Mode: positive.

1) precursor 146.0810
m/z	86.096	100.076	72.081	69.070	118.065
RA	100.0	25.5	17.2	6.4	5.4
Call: Ion C6H12NO3+, likely [M+H]+ of C6H11NO3; structure open. Class: Carboxylic acids and derivatives. Retention 0.8 min.
Ranked candidates for C6H11NO3 [M+H]+: 2-formamido-3-methylbutanoic acid, CC(C)C(NC=O)C(=O)O 0.48 | none of these 0.52
Annotated peaks: 100.076 C5H10NO+ | 72.081 C4H10N+ | 69.070 C5H9+

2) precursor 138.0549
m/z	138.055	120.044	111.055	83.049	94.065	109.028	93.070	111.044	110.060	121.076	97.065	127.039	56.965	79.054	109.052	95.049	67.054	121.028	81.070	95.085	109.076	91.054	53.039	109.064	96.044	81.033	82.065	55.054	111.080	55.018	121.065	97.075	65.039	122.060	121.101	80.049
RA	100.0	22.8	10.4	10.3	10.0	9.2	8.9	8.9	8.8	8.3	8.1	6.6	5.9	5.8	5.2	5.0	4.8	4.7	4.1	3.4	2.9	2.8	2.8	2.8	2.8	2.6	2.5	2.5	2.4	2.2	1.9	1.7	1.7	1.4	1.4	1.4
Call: Ion formula C7H8NO2+; adduct and structure open. Retention 0.7 min.
Annotated peaks: 138.055 precursor | 121.028 C7H5O2+ | 120.044 C7H6NO+ | 111.044 C6H7O2+ | 110.060 C6H8NO+ | 109.052 C6H7NO+• | 109.028 C6H5O2+ | 96.044 C5H6NO+ | 95.049 C6H7O+ | 94.065 C6H8N+ | 83.049 C5H7O+ | 82.065 C5H8N+ | 81.033 C5H5O+ | 80.049 C5H6N+ | 79.054 C6H7+ | 67.054 C5H7+ | 65.039 C5H5+ | 55.054 C4H7+ | 55.018 C3H3O+ | 53.039 C4H5+

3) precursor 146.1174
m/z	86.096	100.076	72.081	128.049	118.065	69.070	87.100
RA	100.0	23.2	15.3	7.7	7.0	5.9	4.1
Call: Ion formula C7H16NO2+; adduct and structure open. Class: Carboxylic acids and derivatives. Retention 0.7 min.
Annotated peaks: 100.076 C5H10NO+ | 86.096 C5H12N+ | 72.081 C4H10N+ | 69.070 C5H9+

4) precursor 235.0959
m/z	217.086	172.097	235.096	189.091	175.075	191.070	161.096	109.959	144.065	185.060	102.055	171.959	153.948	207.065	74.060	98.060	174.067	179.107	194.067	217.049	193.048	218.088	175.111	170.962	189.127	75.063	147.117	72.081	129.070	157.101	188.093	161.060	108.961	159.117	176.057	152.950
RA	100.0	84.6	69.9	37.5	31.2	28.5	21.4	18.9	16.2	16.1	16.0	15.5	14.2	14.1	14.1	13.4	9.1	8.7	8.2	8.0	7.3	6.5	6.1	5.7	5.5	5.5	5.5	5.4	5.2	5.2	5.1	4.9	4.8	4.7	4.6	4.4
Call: Ion C13H15O4+, likely [M+H]+ of C13H14O4; structure open. Retention 0.7 min.
Annotated peaks: 235.096 precursor | 217.086 C13H13O3+ | 207.065 C11H11O4+ | 191.070 C11H11O3+ | 189.091 C12H13O2+ | 185.060 C12H9O2+ | 179.107 C11H15O2+ | 175.075 C11H11O2+ | 161.096 C11H13O+ | 161.060 C10H9O2+ | 157.101 C12H13+ | 147.117 C11H15+ | 129.070 C10H9+

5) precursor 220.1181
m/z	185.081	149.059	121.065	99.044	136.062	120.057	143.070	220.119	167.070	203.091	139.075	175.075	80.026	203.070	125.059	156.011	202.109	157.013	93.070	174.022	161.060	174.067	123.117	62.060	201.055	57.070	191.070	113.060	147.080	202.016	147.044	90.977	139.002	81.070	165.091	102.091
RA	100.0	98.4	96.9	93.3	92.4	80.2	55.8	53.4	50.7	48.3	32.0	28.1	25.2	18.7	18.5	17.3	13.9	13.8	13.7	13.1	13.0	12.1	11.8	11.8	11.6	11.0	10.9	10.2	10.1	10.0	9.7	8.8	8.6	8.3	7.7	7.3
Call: Ion C9H18NO5+, likely [M+NH4]+ of C9H14O5; structure open. Retention 0.8 min.
Annotated peaks: 220.119 precursor | 203.091 C9H15O5+ | 185.081 C9H13O4+ | 167.070 C9H11O3+ | 149.059 C9H9O2+ | 143.070 C7H11O3+ | 139.075 C8H11O2+ | 125.059 C7H9O2+ | 121.065 C8H9O+ | 120.057 C8H8O+• | 113.060 C6H9O2+ | 99.044 C5H7O2+ | 93.070 C7H9+ | 81.070 C6H9+ | 80.026 C5H4O+• | 57.070 C4H9+

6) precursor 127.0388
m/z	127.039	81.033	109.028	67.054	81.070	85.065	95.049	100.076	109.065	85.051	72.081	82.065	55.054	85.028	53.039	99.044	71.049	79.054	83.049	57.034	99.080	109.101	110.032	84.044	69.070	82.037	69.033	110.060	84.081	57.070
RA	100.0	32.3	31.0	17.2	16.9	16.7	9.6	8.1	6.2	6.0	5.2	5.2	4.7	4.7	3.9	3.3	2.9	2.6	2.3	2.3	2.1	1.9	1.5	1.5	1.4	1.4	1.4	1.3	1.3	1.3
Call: Ion formula C6H7O3+; adduct and structure open. Retention 0.7 min.
Annotated peaks: 127.039 precursor | 109.028 C6H5O2+ | 99.044 C5H7O2+ | 85.028 C4H5O2+ | 83.049 C5H7O+ | 81.033 C5H5O+ | 71.049 C4H7O+ | 69.033 C4H5O+ | 57.034 C3H5O+ | 55.054 C4H7+ | 53.039 C4H5+

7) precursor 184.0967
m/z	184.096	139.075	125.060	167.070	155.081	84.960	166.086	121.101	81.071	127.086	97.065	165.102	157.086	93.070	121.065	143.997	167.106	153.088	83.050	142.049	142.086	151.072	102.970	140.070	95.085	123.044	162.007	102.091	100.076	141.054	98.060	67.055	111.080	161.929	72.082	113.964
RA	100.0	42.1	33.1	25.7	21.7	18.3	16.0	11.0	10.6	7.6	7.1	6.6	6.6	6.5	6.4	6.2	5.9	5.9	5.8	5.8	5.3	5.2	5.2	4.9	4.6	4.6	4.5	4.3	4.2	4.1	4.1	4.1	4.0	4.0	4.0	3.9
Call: Ion formula C9H14NO3+; adduct and structure open. Retention 0.8 min.
Annotated peaks: 184.096 precursor | 167.070 C9H11O3+ | 166.086 C9H12NO2+ | 142.086 C7H12NO2+ | 142.049 C6H8NO3+ | 141.054 C7H9O3+ | 140.070 C7H10NO2+ | 139.075 C8H11O2+ | 125.060 C7H9O2+ | 123.044 C7H7O2+ | 121.065 C8H9O+ | 111.080 C7H11O+ | 102.091 C5H12NO+ | 100.076 C5H10NO+ | 98.060 C5H8NO+ | 97.065 C6H9O+ | 95.085 C7H11+ | 93.070 C7H9+ | 83.050 C5H7O+ | 81.071 C6H9+

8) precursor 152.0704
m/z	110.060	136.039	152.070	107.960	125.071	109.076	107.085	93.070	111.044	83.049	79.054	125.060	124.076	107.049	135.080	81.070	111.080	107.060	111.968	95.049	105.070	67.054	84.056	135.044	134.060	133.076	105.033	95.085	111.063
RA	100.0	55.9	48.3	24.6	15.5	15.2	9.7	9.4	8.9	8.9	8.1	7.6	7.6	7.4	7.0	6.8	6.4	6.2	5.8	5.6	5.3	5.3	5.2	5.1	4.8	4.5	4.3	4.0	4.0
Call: Ion formula C8H10NO2+; adduct and structure open. Retention 0.8 min.
Ranked candidates for C8H9NO2 [M+H]+: Acetaminophen, CC(=O)Nc1ccc(O)cc1 0.19 | 1-(4-amino-2-hydroxyphenyl)ethanone, CC(=O)c1ccc(N)cc1O 0.05 | 3-Acetamidophenol, CC(=O)Nc1cccc(O)c1 0.04 | none of these 0.72
Annotated peaks: 152.070 precursor | 136.039 C7H6NO2+ | 135.044 C8H7O2+ | 134.060 C8H8NO+ | 125.060 C7H9O2+ | 124.076 C7H10NO+ | 111.044 C6H7O2+ | 110.060 C6H8NO+ | 107.049 C7H7O+ | 105.033 C7H5O+ | 95.049 C6H7O+ | 93.070 C7H9+ | 83.049 C5H7O+ | 81.070 C6H9+ | 79.054 C6H7+ | 67.054 C5H7+

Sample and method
Species: Alternaria
Instrument: Q Exactive
Study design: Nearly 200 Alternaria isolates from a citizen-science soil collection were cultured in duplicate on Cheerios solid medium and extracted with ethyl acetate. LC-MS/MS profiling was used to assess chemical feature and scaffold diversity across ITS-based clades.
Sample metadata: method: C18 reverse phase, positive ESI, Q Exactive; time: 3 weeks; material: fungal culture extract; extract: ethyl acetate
Data set: Chemical and Genetic Fungal Diversity
Tags: LCMS, ALTERNARIA
